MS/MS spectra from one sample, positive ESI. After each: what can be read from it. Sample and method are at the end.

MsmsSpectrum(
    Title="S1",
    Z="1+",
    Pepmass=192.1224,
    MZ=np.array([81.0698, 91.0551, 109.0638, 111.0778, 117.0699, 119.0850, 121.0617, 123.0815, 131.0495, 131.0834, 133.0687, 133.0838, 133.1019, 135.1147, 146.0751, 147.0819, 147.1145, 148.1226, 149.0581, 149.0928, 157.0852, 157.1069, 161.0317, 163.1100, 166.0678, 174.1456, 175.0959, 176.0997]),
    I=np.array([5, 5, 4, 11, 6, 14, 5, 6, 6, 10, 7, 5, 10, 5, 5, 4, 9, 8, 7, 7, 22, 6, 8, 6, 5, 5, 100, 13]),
    ann=["C6H9+", "C7H7+", "C7H9O+", "", "", "", "", "", "", "", "", "", "", "", "", "", "", "", "", "", "C8H13O3+", "", "", "", "", "", "C8H15O4+", ""]
)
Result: Ion formula C8H18NO4+; adduct and structure open. RT 2.7 min.

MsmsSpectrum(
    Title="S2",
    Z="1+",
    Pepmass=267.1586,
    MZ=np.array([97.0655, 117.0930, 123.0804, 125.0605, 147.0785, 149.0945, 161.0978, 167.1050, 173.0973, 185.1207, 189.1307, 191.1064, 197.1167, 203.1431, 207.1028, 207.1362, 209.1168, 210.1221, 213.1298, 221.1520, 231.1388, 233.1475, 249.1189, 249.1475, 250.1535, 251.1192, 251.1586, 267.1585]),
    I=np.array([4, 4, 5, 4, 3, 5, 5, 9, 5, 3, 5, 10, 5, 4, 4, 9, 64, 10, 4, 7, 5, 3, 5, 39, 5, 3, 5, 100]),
    ann=["C6H9O+", "", "C8H11O+", "C7H9O2+", "", "", "", "", "", "", "", "C12H15O2+", "C11H17O3+", "C14H19O+", "C12H15O3+", "C13H19O2+", "C12H17O3+", "", "", "C14H21O2+", "C15H19O2+", "", "", "C15H21O3+", "", "", "", "C15H23O4+ precursor"]
)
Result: Ion formula C15H23O4+; adduct and structure open. RT 3.2 min.

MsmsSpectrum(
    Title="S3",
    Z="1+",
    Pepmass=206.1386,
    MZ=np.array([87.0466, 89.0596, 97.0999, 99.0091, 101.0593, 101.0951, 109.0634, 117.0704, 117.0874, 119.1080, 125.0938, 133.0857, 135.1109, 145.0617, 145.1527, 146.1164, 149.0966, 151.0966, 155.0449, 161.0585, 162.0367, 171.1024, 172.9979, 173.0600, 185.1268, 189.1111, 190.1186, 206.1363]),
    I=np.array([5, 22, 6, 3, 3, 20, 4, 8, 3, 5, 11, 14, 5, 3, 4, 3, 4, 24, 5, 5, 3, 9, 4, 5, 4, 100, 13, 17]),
    ann=["", "C4H9O2+", "C7H13+", "", "", "C6H13O+", "", "C9H9+", "", "", "", "C6H13O3+", "", "", "", "", "", "C6H15O4+", "", "", "", "C9H15O3+", "", "", "", "C9H17O4+", "", "C9H20NO4+ precursor"]
)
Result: Ion formula C9H20NO4+; adduct and structure open. RT 3.2 min.

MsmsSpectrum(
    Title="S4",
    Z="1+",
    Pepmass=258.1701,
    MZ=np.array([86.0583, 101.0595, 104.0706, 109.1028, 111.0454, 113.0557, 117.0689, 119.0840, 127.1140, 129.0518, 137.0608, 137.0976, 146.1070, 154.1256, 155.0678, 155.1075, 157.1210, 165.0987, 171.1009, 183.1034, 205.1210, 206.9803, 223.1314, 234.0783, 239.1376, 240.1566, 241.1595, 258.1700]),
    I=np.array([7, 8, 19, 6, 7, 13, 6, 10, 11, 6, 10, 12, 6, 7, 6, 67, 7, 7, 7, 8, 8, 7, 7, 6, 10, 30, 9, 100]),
    ann=["", "C5H9O2+", "C4H10NO2+", "", "", "", "C9H9+", "", "", "", "C8H9O2+", "", "", "", "", "C9H15O2+", "C9H17O2+", "", "C9H15O3+", "", "C13H17O2+", "", "C13H19O3+", "", "", "", "", "C13H24NO4+ precursor"]
)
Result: Ion formula C13H24NO4+; adduct and structure open. RT 3.6 min.

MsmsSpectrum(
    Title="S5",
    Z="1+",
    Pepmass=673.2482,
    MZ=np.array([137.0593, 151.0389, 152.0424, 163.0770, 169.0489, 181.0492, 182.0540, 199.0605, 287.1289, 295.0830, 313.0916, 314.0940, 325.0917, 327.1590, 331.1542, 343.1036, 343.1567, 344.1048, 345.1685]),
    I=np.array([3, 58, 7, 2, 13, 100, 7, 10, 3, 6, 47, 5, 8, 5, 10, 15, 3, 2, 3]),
    ann=["", "C8H7O3+", "", "", "C8H9O4+", "C9H9O4+", "", "C9H11O5+", "", "C14H15O7+", "C14H17O8+", "", "C15H17O8+", "C20H23O4+", "C19H23O5+", "C15H19O9+", "", "", ""]
)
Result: Ion formula C34H41O14+; adduct and structure open. RT 3.7 min.

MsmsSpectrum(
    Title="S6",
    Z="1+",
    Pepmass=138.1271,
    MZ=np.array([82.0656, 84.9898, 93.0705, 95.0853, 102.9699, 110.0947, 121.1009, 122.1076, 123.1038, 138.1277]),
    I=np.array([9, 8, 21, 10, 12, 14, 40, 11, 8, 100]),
    ann=["C5H8N+", "", "C7H9+", "C7H11+", "", "", "C9H13+", "", "", "C9H16N+ precursor"]
)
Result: Ion formula C9H16N+; adduct and structure open. RT 4.8 min.
Ranked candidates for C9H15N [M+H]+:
  4-methylcyclooct-4-en-1-imine, CC1=CCCCC(=N)CC1 (0.15)
  3,4,5-trimethylcyclohexa-1,5-dien-1-amine, CC1=CC(N)=CC(C)C1C (0.05)
  2,2,4,6-tetramethyl-3H-pyridine, CC1=CC(C)=NC(C)(C)C1 (0.04)
  3,5,5-trimethylcyclohex-2-en-1-imine, CC1=CC(=N)CC(C)(C)C1 (0.04)
  none of these (0.72)

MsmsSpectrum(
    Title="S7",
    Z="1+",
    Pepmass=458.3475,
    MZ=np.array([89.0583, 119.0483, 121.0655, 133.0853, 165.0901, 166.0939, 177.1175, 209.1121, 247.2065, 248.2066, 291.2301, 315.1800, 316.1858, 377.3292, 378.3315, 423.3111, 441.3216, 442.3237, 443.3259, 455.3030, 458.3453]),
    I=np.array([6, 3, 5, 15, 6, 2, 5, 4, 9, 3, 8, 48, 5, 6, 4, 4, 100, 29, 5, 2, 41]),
    ann=["", "", "C8H9O+", "", "C10H13O2+", "", "", "", "C17H27O+", "", "", "C16H27O6+", "", "", "", "C25H43O5+", "C25H45O6+", "", "", "", "C25H48NO6+ precursor"]
)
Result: Ion C25H48NO6+, likely [M+NH4]+ of C25H44O6; structure open. Likely class: Benzene and substituted derivatives. RT 6.7 min.
Ranked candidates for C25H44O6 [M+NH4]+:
  CCCCCCC(C)(C)c1ccc(OCCOCCOCCOCCOCCO)cc1 (0.50)
  CCCCCCCCCc1ccc(OCCOCCOCCOCCOCCO)cc1 (0.06)
  CCC(C)CCC(CC)c1ccc(OCCOCCOCCOCCOCCO)cc1 (0.04)
  CCCCCC(C)(CC)c1ccc(OCCOCCOCCOCCOCCO)cc1 (0.04)
  none of these (0.36)

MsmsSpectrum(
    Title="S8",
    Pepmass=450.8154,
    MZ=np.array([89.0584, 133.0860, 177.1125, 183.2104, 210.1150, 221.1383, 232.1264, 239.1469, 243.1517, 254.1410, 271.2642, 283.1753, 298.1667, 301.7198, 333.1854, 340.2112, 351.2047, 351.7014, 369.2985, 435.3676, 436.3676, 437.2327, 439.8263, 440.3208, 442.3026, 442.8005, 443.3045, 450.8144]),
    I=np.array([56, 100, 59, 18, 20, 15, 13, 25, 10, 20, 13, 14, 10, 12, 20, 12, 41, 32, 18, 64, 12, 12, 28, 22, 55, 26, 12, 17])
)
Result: Not annotated. RT 7.1 min.

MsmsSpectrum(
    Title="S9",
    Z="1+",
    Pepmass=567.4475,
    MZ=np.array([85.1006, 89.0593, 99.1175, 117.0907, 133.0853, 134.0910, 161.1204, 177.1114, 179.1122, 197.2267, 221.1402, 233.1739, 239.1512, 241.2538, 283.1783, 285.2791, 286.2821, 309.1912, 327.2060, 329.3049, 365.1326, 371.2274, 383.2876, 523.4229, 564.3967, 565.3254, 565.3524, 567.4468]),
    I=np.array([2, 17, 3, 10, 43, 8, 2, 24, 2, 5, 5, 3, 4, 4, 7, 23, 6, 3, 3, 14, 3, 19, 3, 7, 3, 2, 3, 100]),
    ann=["C6H13+", "C4H9O2+", "C7H15+", "C6H13O2+", "C6H13O3+", "", "", "C8H17O4+", "", "C14H29+", "", "C12H25O4+", "", "C16H33O+", "", "C18H37O2+", "", "C14H29O7+", "", "C20H41O3+", "", "C16H35O9+", "", "C28H59O8+", "", "", "", "C30H63O9+ precursor"]
)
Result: Ion C30H63O9+, likely [M+H]+ of C30H62O9; structure open. Likely class: Organooxygen compounds. RT 7.5 min.
Ranked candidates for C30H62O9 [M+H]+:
  CCCCCCCCCCCCCCOCCOCCOCCOCCOCCOCCOCCOCCO (0.49)
  none of these (0.51)

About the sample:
Study organism: Homo sapiens
Mass spectrometer: maXis
Study design: Skin swabs from people with psoriasis and healthy volunteers were sampled at several body sites (leg, arm, back, hand) to map skin molecules. The design compares psoriasis with healthy skin and includes swab blanks, buffer blanks and QC mixes.
Preparation in this study: Skin swabs extracted and analysed by untargeted LC-MS/MS on a maXis QTOF instrument.
Data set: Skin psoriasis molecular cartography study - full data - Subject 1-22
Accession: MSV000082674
